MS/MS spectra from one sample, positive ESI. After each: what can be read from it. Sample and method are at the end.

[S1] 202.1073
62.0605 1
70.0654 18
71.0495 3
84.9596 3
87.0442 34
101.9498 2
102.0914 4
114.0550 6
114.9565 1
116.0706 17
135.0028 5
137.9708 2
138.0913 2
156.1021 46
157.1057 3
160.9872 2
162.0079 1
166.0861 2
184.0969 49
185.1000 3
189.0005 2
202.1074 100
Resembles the [M+H]+ spectrum of 3-hydroxybutyroyl 2-aminopentanoic acid (CCCC(NC(=O)CC(C)O)C(=O)O, m/z 204.1230); the precursor differs by -H2. Formula C9H15NO4, [M+H]+. The link is tentative. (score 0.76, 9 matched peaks). Eluted at 0.3 min.
Fragment ions: 70.0654 = C4H8N+; 87.0442 = C4H7O2+; 114.0550 = C5H8NO2+ loss of C4H8O2; 116.0706 = C5H10NO2+ loss of C4H6O2; 138.0913 = C8H12NO+ loss of CH2O2 + H2O; 156.1021 = C8H14NO2+ loss of CH2O2; 184.0969 = C9H14NO3+ loss of H2O; 202.1074 = C9H16NO4+ (precursor)

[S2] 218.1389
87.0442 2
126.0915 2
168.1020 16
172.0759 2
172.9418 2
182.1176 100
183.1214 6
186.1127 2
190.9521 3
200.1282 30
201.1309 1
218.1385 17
Ion formula C10H20NO4+; adduct and structure open. Eluted at 0.4 min.
Fragment ions: 168.1020 = C9H14NO2+ loss of CH6O2; 182.1176 = C10H16NO2+ loss of 2 H2O; 200.1282 = C10H18NO3+ loss of H2O; 218.1385 = C10H20NO4+ (precursor)

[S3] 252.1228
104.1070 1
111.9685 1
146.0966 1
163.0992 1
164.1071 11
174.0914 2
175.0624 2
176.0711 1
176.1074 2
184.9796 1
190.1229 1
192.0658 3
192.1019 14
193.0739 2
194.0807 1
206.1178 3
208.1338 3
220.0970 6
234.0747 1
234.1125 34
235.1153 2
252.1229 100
Likely formula C13H17NO4 ([M+H]+, ion C13H18NO4+). Eluted at 0.4 min.
Fragment ions: 164.1071 = C10H14NO+ loss of C3H4O3; 174.0914 = C11H12NO+ loss of C2H6O3; 176.1074 = C11H14NO+ loss of C2H4O3; 192.0658 = C10H10NO3+ loss of C3H8O; 192.1019 = C11H14NO2+ loss of C2H4O2; 206.1178 = C12H16NO2+ loss of CH2O2; 208.1338 = C12H18NO2+ loss of CO2; 220.0970 = C12H14NO3+ loss of CH4O; 234.1125 = C13H16NO3+ loss of H2O; 252.1229 = C13H18NO4+ (precursor)
Candidates for C13H17NO4 [M+H]+, with the chance of each: methyl 2-hydroxy-2-(3-morpholin-4-ylphenyl)acetate, COC(=O)C(O)c1cccc(N2CCOCC2)c1 5%; methyl 2-hydroxy-2-(2-morpholin-4-ylphenyl)acetate, COC(=O)C(O)c1ccccc1N1CCOCC1 5%; not listed 90%

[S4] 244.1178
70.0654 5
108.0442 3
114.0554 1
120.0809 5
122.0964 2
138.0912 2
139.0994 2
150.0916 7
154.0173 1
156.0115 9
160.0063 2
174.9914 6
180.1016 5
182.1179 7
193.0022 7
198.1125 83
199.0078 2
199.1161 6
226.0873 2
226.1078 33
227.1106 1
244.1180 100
Likely formula C11H17NO5 ([M+H]+, ion C11H18NO5+). Likely class: Carboxylic acids and derivatives. Eluted at 0.4 min.
Fragment ions: 70.0654 = C4H8N+; 120.0809 = C8H10N+; 150.0916 = C9H12NO+ loss of C2H6O4; 180.1016 = C10H14NO2+ loss of CH2O2 + H2O; 182.1179 = C10H16NO2+ loss of CH2O3; 198.1125 = C10H16NO3+ loss of CH2O2; 226.1078 = C11H16NO4+ loss of H2O; 244.1180 = C11H18NO5+ (precursor)

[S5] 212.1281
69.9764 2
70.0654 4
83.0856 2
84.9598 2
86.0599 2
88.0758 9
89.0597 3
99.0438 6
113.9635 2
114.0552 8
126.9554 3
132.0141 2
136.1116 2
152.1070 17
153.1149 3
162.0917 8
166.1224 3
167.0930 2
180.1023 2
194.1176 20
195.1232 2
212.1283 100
Ion formula C11H18NO3+; adduct and structure open. Eluted at 0.4 min.
Fragment ions: 70.0654 = C4H8N+; 83.0856 = C6H11+; 86.0599 = C4H8NO+; 88.0758 = C4H10NO+; 99.0438 = C5H7O2+; 114.0552 = C5H8NO2+ loss of C6H10O; 136.1116 = C9H14N+ loss of C2H4O3; 152.1070 = C9H14NO+ loss of C2H4O2; 162.0917 = C10H12NO+ loss of CH6O2; 166.1224 = C10H16NO+ loss of CH2O2; 180.1023 = C10H14NO2+ loss of CH4O; 194.1176 = C11H16NO2+ loss of H2O; 212.1283 = C11H18NO3+ (precursor)

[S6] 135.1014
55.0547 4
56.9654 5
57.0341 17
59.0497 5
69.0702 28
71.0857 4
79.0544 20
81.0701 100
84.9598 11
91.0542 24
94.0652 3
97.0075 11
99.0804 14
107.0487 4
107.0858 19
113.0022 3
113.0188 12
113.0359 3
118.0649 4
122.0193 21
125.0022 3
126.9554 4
Likely formula C6H14O3 ([M+H]+, ion C6H15O3+). Eluted at 0.4 min.
Fragment ions: 57.0341 = C3H5O+ loss of C3H10O2; 59.0497 = C3H7O+ loss of C3H8O2; 69.0702 = C5H9+ loss of CH6O3; 81.0701 = C6H9+ loss of 3 H2O; 99.0804 = C6H11O+ loss of 2 H2O
Candidates for C6H14O3 [M+H]+, with the chance of each: Trimethylolpropane, CCC(CO)(CO)CO 21%; 1,2,6-Hexanetriol, OCCCCC(O)CO 11%; hexane-1,2,4-triol, CCC(O)CC(O)CO 8%; 2,3-dimethylbutane-1,2,4-triol, CC(CO)C(C)(O)CO 3%; not listed 57%

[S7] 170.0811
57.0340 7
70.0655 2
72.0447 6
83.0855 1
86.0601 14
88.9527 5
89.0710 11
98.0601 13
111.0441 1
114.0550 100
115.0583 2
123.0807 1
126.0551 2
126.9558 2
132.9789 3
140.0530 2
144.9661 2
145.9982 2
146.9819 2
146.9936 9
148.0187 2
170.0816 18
Ion formula C8H12NO3+; adduct and structure open. Eluted at 0.4 min.
Fragment ions: 57.0340 = C3H5O+; 72.0447 = C3H6NO+ loss of C5H6O2; 86.0601 = C4H8NO+ loss of C4H4O2; 98.0601 = C5H8NO+ loss of C3H4O2; 114.0550 = C5H8NO2+ loss of C3H4O; 170.0816 = C8H12NO3+ (precursor)

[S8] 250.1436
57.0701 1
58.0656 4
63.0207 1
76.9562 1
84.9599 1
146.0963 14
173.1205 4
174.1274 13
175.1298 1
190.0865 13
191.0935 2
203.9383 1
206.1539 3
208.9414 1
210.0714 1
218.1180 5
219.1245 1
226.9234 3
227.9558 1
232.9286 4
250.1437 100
Ion formula C14H20NO3+; adduct and structure open. Eluted at 0.4 min.
Fragment ions: 57.0701 = C4H9+; 58.0656 = C3H8N+; 146.0963 = C10H12N+; 173.1205 = C12H15N+•; 174.1274 = C12H16N+ loss of C2H4O3; 190.0865 = C11H12NO2+ loss of C3H8O; 191.0935 = C11H13NO2+•; 206.1539 = C13H20NO+ loss of CO2; 218.1180 = C13H16NO2+ loss of CH4O; 250.1437 = C14H20NO3+ (precursor)

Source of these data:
Instrument: Q Exactive
Study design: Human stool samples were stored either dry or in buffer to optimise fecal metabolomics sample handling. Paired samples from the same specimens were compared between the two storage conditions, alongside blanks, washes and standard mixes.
Method: C18 RP UHPLC positive, Q Exactive
Run type: standard
Material: standard mix
Data set: Neurogerm Core buffer-stored samples.
Tags: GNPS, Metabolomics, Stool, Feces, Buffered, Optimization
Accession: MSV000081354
